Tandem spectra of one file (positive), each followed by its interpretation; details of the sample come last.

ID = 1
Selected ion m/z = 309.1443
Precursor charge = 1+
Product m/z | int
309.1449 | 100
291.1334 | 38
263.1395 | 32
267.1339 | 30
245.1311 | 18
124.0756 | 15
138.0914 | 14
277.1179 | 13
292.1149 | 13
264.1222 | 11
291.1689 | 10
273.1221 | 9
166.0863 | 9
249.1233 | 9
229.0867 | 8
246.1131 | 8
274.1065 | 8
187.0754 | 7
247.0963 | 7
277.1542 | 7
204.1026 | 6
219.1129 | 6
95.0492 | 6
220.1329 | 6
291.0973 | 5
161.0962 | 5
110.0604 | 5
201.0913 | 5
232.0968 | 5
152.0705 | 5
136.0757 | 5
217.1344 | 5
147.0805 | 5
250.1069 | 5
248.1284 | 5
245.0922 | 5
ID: Composition C15H21N2O5+; not identified further. tR 3.6 min.
Peak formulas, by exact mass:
m/z 309.1449 precursor
m/z 291.1334 C15H19N2O4+ loss of H2O
m/z 277.1179 C14H17N2O4+ loss of CH4O
m/z 274.1065 C15H16NO4+ loss of H2O + NH3
m/z 267.1339 C13H19N2O4+ loss of C2H2O
m/z 264.1222 C14H18NO4+ loss of CH3NO
m/z 263.1395 C14H19N2O3+ loss of CH2O2
m/z 250.1069 C13H16NO4+ loss of C2H5NO
m/z 249.1233 C13H17N2O3+ loss of C2H4O2
m/z 248.1284 C14H18NO3+ loss of CH3NO2
m/z 247.0963 C14H15O4+ loss of CH6N2O
m/z 246.1131 C14H16NO3+ loss of CH5NO2
m/z 245.0922 C13H13N2O3+ loss of C2H8O2
m/z 232.0968 C13H14NO3+ loss of C2H7NO2
m/z 229.0867 C14H13O3+ loss of CH8N2O2
m/z 220.1329 C13H18NO2+ loss of C2H3NO3
m/z 219.1129 C12H15N2O2+ loss of C3H6O3
m/z 217.1344 C13H17N2O+ loss of C2H4O4
m/z 204.1026 C12H14NO2+
m/z 201.0913 C13H13O2+
m/z 187.0754 C12H11O2+
m/z 166.0863 C9H12NO2+
m/z 161.0962 C11H13O+
m/z 152.0705 C8H10NO2+
m/z 147.0805 C10H11O+
m/z 138.0914 C8H12NO+
m/z 136.0757 C8H10NO+
m/z 124.0756 C7H10NO+
m/z 110.0604 C6H8NO+
m/z 95.0492 C6H7O+

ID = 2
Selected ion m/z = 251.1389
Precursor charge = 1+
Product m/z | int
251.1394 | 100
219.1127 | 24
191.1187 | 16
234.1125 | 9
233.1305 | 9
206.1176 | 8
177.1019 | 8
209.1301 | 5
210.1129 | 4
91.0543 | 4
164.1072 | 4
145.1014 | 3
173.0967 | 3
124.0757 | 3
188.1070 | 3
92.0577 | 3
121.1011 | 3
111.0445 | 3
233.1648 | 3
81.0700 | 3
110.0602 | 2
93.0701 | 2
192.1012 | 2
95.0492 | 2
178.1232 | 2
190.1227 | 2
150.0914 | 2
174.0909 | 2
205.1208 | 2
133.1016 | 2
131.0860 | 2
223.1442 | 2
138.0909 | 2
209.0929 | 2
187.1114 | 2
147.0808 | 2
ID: Composition C13H19N2O3+; not identified further. tR 3.7 min.
Peak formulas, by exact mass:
m/z 251.1394 precursor
m/z 234.1125 C13H16NO3+ loss of NH3
m/z 223.1442 C12H19N2O2+ loss of CO
m/z 219.1127 C12H15N2O2+ loss of CH4O
m/z 210.1129 C11H16NO3+ loss of C2H3N
m/z 209.0929 C10H13N2O3+ loss of C3H6
m/z 206.1176 C12H16NO2+ loss of CH3NO
m/z 192.1012 C11H14NO2+ loss of C2H5NO
m/z 191.1187 C11H15N2O+ loss of C2H4O2
m/z 190.1227 C12H16NO+ loss of CH3NO2
m/z 188.1070 C12H14NO+ loss of CH5NO2
m/z 178.1232 C11H16NO+ loss of C2H3NO2
m/z 177.1019 C10H13N2O+ loss of C3H6O2
m/z 174.0909 C11H12NO+ loss of C2H7NO2
m/z 173.0967 C12H13O+ loss of CH6N2O2
m/z 164.1072 C10H14NO+ loss of C3H5NO2
m/z 150.0914 C9H12NO+
m/z 147.0808 C10H11O+
m/z 145.1014 C11H13+
m/z 138.0909 C8H12NO+
m/z 133.1016 C10H13+
m/z 131.0860 C10H11+
m/z 124.0757 C7H10NO+
m/z 121.1011 C9H13+
m/z 111.0445 C6H7O2+
m/z 110.0602 C6H8NO+
m/z 95.0492 C6H7O+
m/z 93.0701 C7H9+
m/z 91.0543 C7H7+
m/z 81.0700 C6H9+

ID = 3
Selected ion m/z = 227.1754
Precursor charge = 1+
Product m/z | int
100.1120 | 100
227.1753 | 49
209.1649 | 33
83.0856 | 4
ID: Composition C12H23N2O2+; not identified further. tR 3.7 min.
Peak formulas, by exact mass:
m/z 227.1753 precursor
m/z 209.1649 C12H21N2O+ loss of H2O
m/z 100.1120 C6H14N+
m/z 83.0856 C6H11+

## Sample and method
Source given for the study: environmental samples
Mass spectrometer: Q Exactive
Study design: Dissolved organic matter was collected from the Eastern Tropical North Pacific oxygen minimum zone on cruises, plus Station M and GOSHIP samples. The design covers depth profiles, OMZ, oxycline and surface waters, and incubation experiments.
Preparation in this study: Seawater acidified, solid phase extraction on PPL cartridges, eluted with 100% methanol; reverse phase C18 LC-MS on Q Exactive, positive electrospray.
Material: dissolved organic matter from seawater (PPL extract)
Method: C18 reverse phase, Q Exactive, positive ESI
Extract: solid phase extraction (PPL), methanol
Study: Lab ETNP 2017 and 2018
MassIVE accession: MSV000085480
